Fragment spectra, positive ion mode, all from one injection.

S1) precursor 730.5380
81.0698  15 = C6H9+
83.0854  17 = C6H11+
95.0854  30 = C7H11+
97.1010  20 = C7H13+
109.1011  20 = C8H13+
115.0864  56
121.1009  16 = C9H13+
123.1166  11 = C9H15+
135.1172  18 = C10H15+
196.0967  14 = C10H14NO3+
589.5181  100 = C38H69O4+
590.5225  38
591.5275  13
730.5374  60 = C40H77NO8P+ precursor
Annotation?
phosphatidylethanolamine; PE 35:2; C40H76NO8P; [M+H]+. Only the total of carbons and double bonds is known. Observed at 1214 s.

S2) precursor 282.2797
69.0698  7
81.0700  7 = C6H9+
83.0855  15 = C6H11+
93.0698  6 = C7H9+
95.0854  10 = C7H11+
97.0648  6 = C6H9O+
97.1012  13 = C7H13+
100.0757  7 = C5H10NO+
114.0914  6 = C6H12NO+
121.1012  5 = C9H13+
135.1169  6 = C10H15+
247.2419  15 = C18H31+
265.2524  18 = C18H33O+
282.2791  100 = C18H36NO+ precursor
Best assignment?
C18H35NO, seen as [M+H]+: FA 18:1 amide. Belongs to fatty acid amide. Observed at 954 s.

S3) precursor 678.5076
70.0650  8 = C4H8N+
81.0700  12 = C6H9+
83.0853  12 = C6H11+
85.1013  14 = C6H13+
95.0855  28 = C7H11+
97.1010  10 = C7H13+
109.1011  16 = C8H13+
115.0865  27
123.1165  10 = C9H15+
268.2628  8 = C17H34NO+
537.4868  100 = C34H65O4+
538.4905  35
539.4926  9
678.5059  31 = C36H73NO8P+ precursor
Best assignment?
Lipid: PE 31:0 (C36H72NO8P, [M+H]+). Observed at 1052 s.

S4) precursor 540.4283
81.0695  7 = C6H9+
84.0804  7 = C5H10N+
95.0852  5 = C7H11+
102.0915  39 = C5H12NO+
123.1171  34 = C9H15+
128.1073  5 = C7H14NO+
137.0472  5
283.2636  60 = C18H35O2+
284.2677  8
340.3218  62 = C21H42NO2+
341.3244  12
540.4250  100 = C31H58NO6+ precursor
Best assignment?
Likely formula C31H57NO6 ([M+H]+, ion C31H58NO6+). Likely class: Fatty Acyls. Observed at 910 s.
Ranked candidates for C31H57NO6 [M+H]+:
CCCCCCCCCCCCCCCC(=O)OCCN1C(C)(C)CC(OC(=O)CCC(=O)O)CC1(C)C (in silico) 23%
none of these 77%

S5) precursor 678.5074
71.0849  12 = C5H11+
81.0695  24 = C6H9+
83.0854  16 = C6H11+
85.1008  19 = C6H13+
95.0853  40 = C7H11+
97.1007  13 = C7H13+
109.1012  25 = C8H13+
115.0868  14
123.1163  13 = C9H15+
137.1319  11 = C10H17+
268.2637  13 = C17H34NO+
537.4873  100 = C34H65O4+
538.4906  39
678.5072  32 = C36H73NO8P+ precursor
What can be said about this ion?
Fragments are those of a phosphatidylethanolamine. Mass fits PE 31:0, C36H72NO8P, as [M+H]+. Sum composition; the individual chains are not resolved. Observed at 1079 s.

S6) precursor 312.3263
74.0590  4 = C3H8NO+
88.0758  18 = C4H10NO+
102.0910  7 = C5H12NO+
116.1060  4 = C6H14NO+
312.3264  100 = C20H42NO+ precursor
Identity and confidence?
Likely formula C20H41NO ([M+H]+, ion C20H42NO+). Observed at 1124 s.
Ranked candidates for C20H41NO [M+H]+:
Icosanamide, CCCCCCCCCCCCCCCCCCCC(N)=O 46%
none of these 54%

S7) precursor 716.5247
81.0697  28 = C6H9+
83.0856  25 = C6H11+
95.0854  37 = C7H11+
97.1014  25 = C7H13+
109.1012  24 = C8H13+
115.0864  19
121.1014  24 = C9H13+
135.1170  22 = C10H15+
237.2219  18 = C16H29O+
265.2535  14
280.2648  13
575.5029  100 = C37H67O4+
576.5063  35
716.5215  50 = C39H75NO8P+ precursor
What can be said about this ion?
Lipid: PE 34:2 (C39H74NO8P, [M+H]+). Only the total of carbons and double bonds is known. Observed at 910 s.

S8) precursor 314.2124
91.0538  4 = C7H7+
107.0492  12 = C7H7O+
119.0492  29 = C8H7O+
121.0286  15 = C7H5O2+
122.0965  5 = C8H12N+
174.0554  17 = C10H8NO2+
175.0625  19 = C10H9NO2+•
188.0715  5
312.2904  10
314.2123  100 = C20H28NO2+ precursor
Annotation?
Best ion formula, uncertain: C20H28NO2+. Observed at 867 s.
Ranked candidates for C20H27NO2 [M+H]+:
CC1CN(CCCc2ccco2)CCC1(C)c1cccc(O)c1 11%
none of these 89%

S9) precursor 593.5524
83.0853  19 = C6H11+
85.1010  13 = C6H13+
95.0858  19 = C7H11+
97.1012  18 = C7H13+
109.1013  15 = C8H13+
135.1169  19 = C10H15+
139.1114  15 = C9H15O+
167.1424  13 = C11H19O+
177.1633  15 = C13H21+
261.2572  28 = C19H33+
279.2682  62 = C19H35O+
280.2719  14
297.2789  100 = C19H37O2+
298.2816  18
What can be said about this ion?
Ion formula C38H73O4+; adduct and structure open. Observed at 1072 s.

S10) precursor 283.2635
69.0695  50 = C5H9+
81.0696  55 = C6H9+
83.0852  100 = C6H11+
88.0754  42
93.0695  57 = C7H9+
95.0852  71 = C7H11+
97.0645  54 = C6H9O+
97.1008  78 = C7H13+
107.0852  49 = C8H11+
121.1008  48 = C9H13+
135.1164  64 = C10H15+
163.1481  41
247.2421  86 = C18H31+
265.2527  75 = C18H33O+
Best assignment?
Ion formula C18H35O2+; adduct and structure open. Observed at 1041 s.

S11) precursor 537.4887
69.0697  11 = C5H9+
81.0697  24 = C6H9+
83.0855  29 = C6H11+
95.0854  31 = C7H11+
97.1010  27 = C7H13+
107.0853  12 = C8H11+
109.1012  16 = C8H13+
121.1011  24 = C9H13+
135.1166  27 = C10H15+
149.1325  18 = C11H17+
233.2265  30 = C17H29+
251.2370  100 = C17H31O+
252.2406  14
269.2475  48 = C17H33O2+
Identity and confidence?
Ion formula C34H65O4+; adduct and structure open. Likely class: Fatty Acyls. Observed at 982 s.

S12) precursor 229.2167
69.0695  9 = C5H9+
71.0854  13 = C5H11+
81.0695  8 = C6H9+
83.0485  5 = C5H7O+
83.0853  10 = C6H11+
85.1011  20 = C6H13+
89.0596  33
95.0853  12 = C7H11+
97.0650  6 = C6H9O+
97.1013  8 = C7H13+
103.0753  32 = C5H11O2+
117.0905  12 = C6H13O2+
131.1076  6
229.2163  100 = C14H29O2+ precursor
Which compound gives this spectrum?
Likely formula C14H28O2 ([M+H]+, ion C14H29O2+). Likely class: Fatty Acyls. Observed at 914 s.
Ranked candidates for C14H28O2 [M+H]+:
Ethyl dodecanoate, CCCCCCCCCCCC(=O)OCC 8%
Myristic acid, CCCCCCCCCCCCCC(=O)O 7%
none of these 85%

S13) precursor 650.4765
70.0651  14 = C4H8N+
95.0857  14 = C7H11+
97.1015  6 = C7H13+
109.1004  11 = C8H13+
115.0864  93
116.0702  12 = C5H10NO2+
197.1903  8 = C13H25O+
211.2058  8 = C14H27O+
349.2862  6 = C19H42O3P+
350.2701  6 = C21H36NO3+
377.3158  10
509.4568  100 = C32H61O4+
510.4598  35
650.4726  41 = C34H69NO8P+ precursor
Best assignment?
Fragments are those of a phosphatidylethanolamine. Mass fits PE 29:0, C34H68NO8P, as [M+H]+. Only the total of carbons and double bonds is known. Observed at 1384 s.

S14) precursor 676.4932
81.0696  19 = C6H9+
83.0852  16 = C6H11+
85.1013  13 = C6H13+
95.0854  30 = C7H11+
97.1009  11 = C7H13+
109.1010  17 = C8H13+
115.0869  20
121.1010  15 = C9H13+
123.1167  12 = C9H15+
135.1172  11 = C10H15+
535.4720  100 = C34H63O4+
536.4758  30
537.4832  11
676.4896  31 = C36H71NO8P+ precursor
Best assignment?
Fragments are those of a phosphatidylethanolamine. Mass fits PE 31:1, C36H70NO8P, as [M+H]+. Only the total of carbons and double bonds is known. Observed at 1422 s.

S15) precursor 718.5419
70.0650  12 = C4H8N+
81.0700  8 = C6H9+
83.0850  6 = C6H11+
95.0859  13 = C7H11+
97.1009  10 = C7H13+
109.1016  12 = C8H13+
115.0864  100
116.0880  8
124.1012  6
351.2995  9
577.5187  38 = C37H69O4+
578.5209  14
716.5585  41
718.5425  17 = C39H77NO8P+ precursor
What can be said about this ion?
Level 3: PE 34:1 | C39H76NO8P | [M+H]+. Observed at 1433 s.

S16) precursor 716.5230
81.0696  14 = C6H9+
83.0853  14 = C6H11+
95.0854  22 = C7H11+
97.1010  14 = C7H13+
109.1009  13 = C8H13+
115.0861  12
121.1007  14 = C9H13+
135.1169  13 = C10H15+
237.2217  11 = C16H29O+
280.2636  11 = C18H34NO+
575.5026  100 = C37H67O4+
576.5061  35
577.5136  12
716.5212  47 = C39H75NO8P+ precursor
Best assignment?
Lipid: PE 34:2 (C39H74NO8P, [M+H]+). Observed at 956 s.

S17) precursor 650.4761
70.0648  23 = C4H8N+
81.0698  14 = C6H9+
83.0856  12 = C6H11+
85.1002  15 = C6H13+
95.0855  21 = C7H11+
97.1013  11 = C7H13+
109.1015  20 = C8H13+
115.0864  75
116.0709  13 = C5H10NO2+
123.1172  14 = C9H15+
509.4560  100 = C32H61O4+
510.4595  33
648.5679  15
650.4739  23 = C34H69NO8P+ precursor
What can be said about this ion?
PE 29:0, C34H68NO8P, [M+H]+; phosphatidylethanolamine by its class-specific fragments. Sum composition; the individual chains are not resolved. Observed at 1310 s.

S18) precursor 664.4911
70.0646  6 = C4H8N+
71.0856  8 = C5H11+
81.0697  9 = C6H9+
83.0856  7 = C6H11+
85.1011  16 = C6H13+
95.0854  22 = C7H11+
97.1007  8 = C7H13+
109.1014  13 = C8H13+
115.0863  24
123.1162  8 = C9H15+
211.2055  9 = C14H27O+
523.4714  100 = C33H63O4+
524.4753  30
664.4897  23 = C35H71NO8P+ precursor
Identity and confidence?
PE 30:0, C35H70NO8P, [M+H]+; phosphatidylethanolamine by its class-specific fragments. Sum composition; the individual chains are not resolved. Observed at 943 s.

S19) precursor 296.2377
106.0649  4 = C7H8N+
120.0806  5 = C8H10N+
134.0963  29 = C9H12N+
135.0990  2
148.1120  22 = C10H14N+
149.1143  3
190.1599  3 = C13H20N+
210.1270  22 = C15H16N+
211.1341  5
224.1448  3
225.1508  2
296.2373  100 = C21H30N+ precursor
Annotation?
Likely formula C21H29N ([M+H]+, ion C21H30N+). Observed at 1046 s.

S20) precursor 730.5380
81.0696  26 = C6H9+
83.0855  15 = C6H11+
95.0854  39 = C7H11+
97.1009  20 = C7H13+
109.1017  19 = C8H13+
115.0862  62
121.1005  15 = C9H13+
135.1167  17 = C10H15+
196.0966  100 = C10H14NO3+
197.1006  15
589.5182  71 = C38H69O4+
590.5211  25
728.5633  15
730.5369  48 = C40H77NO8P+ precursor
Which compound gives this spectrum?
Level 3: PE 35:2 | C40H76NO8P | [M+H]+. Observed at 1293 s.

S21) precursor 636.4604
70.0646  13 = C4H8N+
71.0855  10 = C5H11+
81.0698  11 = C6H9+
83.0850  6 = C6H11+
85.1006  23 = C6H13+
95.0856  23 = C7H11+
97.1003  10 = C7H13+
109.1010  22 = C8H13+
115.0860  51
116.0705  7 = C5H10NO2+
123.1160  12 = C9H15+
495.4400  100 = C31H59O4+
496.4439  23
636.4567  16 = C33H67NO8P+ precursor
Best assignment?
Fragments are those of a phosphatidylethanolamine. Mass fits PE 28:0, C33H66NO8P, as [M+H]+. Observed at 1197 s.

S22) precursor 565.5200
81.0697  14 = C6H9+
83.0853  16 = C6H11+
95.0853  22 = C7H11+
97.1008  16 = C7H13+
109.1007  14 = C8H13+
121.1006  14 = C9H13+
123.1164  10 = C9H15+
135.1170  15 = C10H15+
149.1320  12 = C11H17+
247.2421  21 = C18H31+
265.2525  100 = C18H33O+
266.2554  18
283.2634  71 = C18H35O2+
284.2661  12
Annotation?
Ion formula C36H69O4+; adduct and structure open. Likely class: Fatty Acyls. Observed at 1022 s.

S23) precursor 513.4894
71.0850  10 = C5H11+
81.0695  7 = C6H9+
83.0854  8 = C6H11+
85.1012  14 = C6H13+
95.0852  19 = C7H11+
97.1013  8 = C7H13+
109.1012  13 = C8H13+
123.1170  7 = C9H15+
137.1321  5 = C10H17+
239.2371  100 = C16H31O+
240.2397  13
257.2476  73 = C16H33O2+
258.2522  13
275.2583  16 = C16H35O3+
Annotation?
Ion formula C32H65O4+; adduct and structure open. Likely class: Fatty Acyls. Observed at 1008 s.

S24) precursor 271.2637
69.0691  5 = C5H9+
71.0855  9 = C5H11+
81.0698  9 = C6H9+
83.0852  10 = C6H11+
85.1008  12 = C6H13+
89.0594  23
93.0698  5 = C7H9+
95.0853  10 = C7H11+
97.0647  5 = C6H9O+
97.1012  8 = C7H13+
103.0751  15 = C5H11O2+
117.0911  5 = C6H13O2+
139.1128  5
271.2630  100 = C17H35O2+ precursor
What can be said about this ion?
Likely formula C17H34O2 ([M+H]+, ion C17H35O2+). Likely class: Fatty Acyls. Observed at 1058 s.

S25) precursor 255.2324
81.0699  43 = C6H9+
83.0856  64 = C6H11+
93.0701  42 = C7H9+
95.0857  51 = C7H11+
97.0647  42 = C6H9O+
97.1013  54 = C7H13+
107.0856  35 = C8H11+
121.1011  41 = C9H13+
135.1169  48 = C10H15+
139.1117  36 = C9H15O+
149.1326  44
153.1273  34 = C10H17O+
219.2111  100 = C16H27+
237.2216  67 = C16H29O+
What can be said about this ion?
Ion formula C16H31O2+; adduct and structure open. Observed at 947 s.

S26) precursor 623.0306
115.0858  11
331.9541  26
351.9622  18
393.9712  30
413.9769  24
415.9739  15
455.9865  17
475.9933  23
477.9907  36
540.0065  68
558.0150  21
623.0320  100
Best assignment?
Unassigned. Observed at 1121 s.

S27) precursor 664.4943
70.0651  18 = C4H8N+
71.0852  10 = C5H11+
81.0697  9 = C6H9+
83.0859  11 = C6H11+
85.1013  13 = C6H13+
95.0853  21 = C7H11+
109.1012  12 = C8H13+
115.0866  65
116.0708  15 = C5H10NO2+
123.1167  10 = C9H15+
211.2058  9 = C14H27O+
523.4719  100 = C33H63O4+
524.4750  29
664.4907  22 = C35H71NO8P+ precursor
Which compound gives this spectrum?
phosphatidylethanolamine; PE 30:0; C35H70NO8P; [M+H]+. Sum composition; the individual chains are not resolved. Observed at 986 s.

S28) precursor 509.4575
81.0695  12 = C6H9+
83.0854  16 = C6H11+
95.0856  14 = C7H11+
97.1011  15 = C7H13+
107.0853  8 = C8H11+
109.1009  9 = C8H13+
121.1008  17 = C9H13+
123.1165  9 = C9H15+
135.1169  16 = C10H15+
149.1329  11 = C11H17+
219.2106  29 = C16H27+
237.2213  100 = C16H29O+
238.2248  13
255.2319  51 = C16H31O2+
What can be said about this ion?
Ion formula C32H61O4+; adduct and structure open. Observed at 948 s.

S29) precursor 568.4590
81.0696  21 = C6H9+
84.0804  10 = C5H10N+
95.0850  5 = C7H11+
102.0910  63 = C5H12NO+
103.0942  3
123.1167  57 = C9H15+
124.1210  4
128.1072  4 = C7H14NO+
311.2947  80 = C20H39O2+
312.2982  14
368.3527  86 = C23H46NO2+
369.3557  19
394.3674  4 = C25H48NO2+
568.4559  100 = C33H62NO6+ precursor
Annotation?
Ion formula C33H62NO6+; adduct and structure open. Observed at 1018 s.

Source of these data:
Source: Vibrio coralliilyticus
Instrument: impact II
Extract: fresh (wet) material
Material: bacterial culture from coral isolate
Accession: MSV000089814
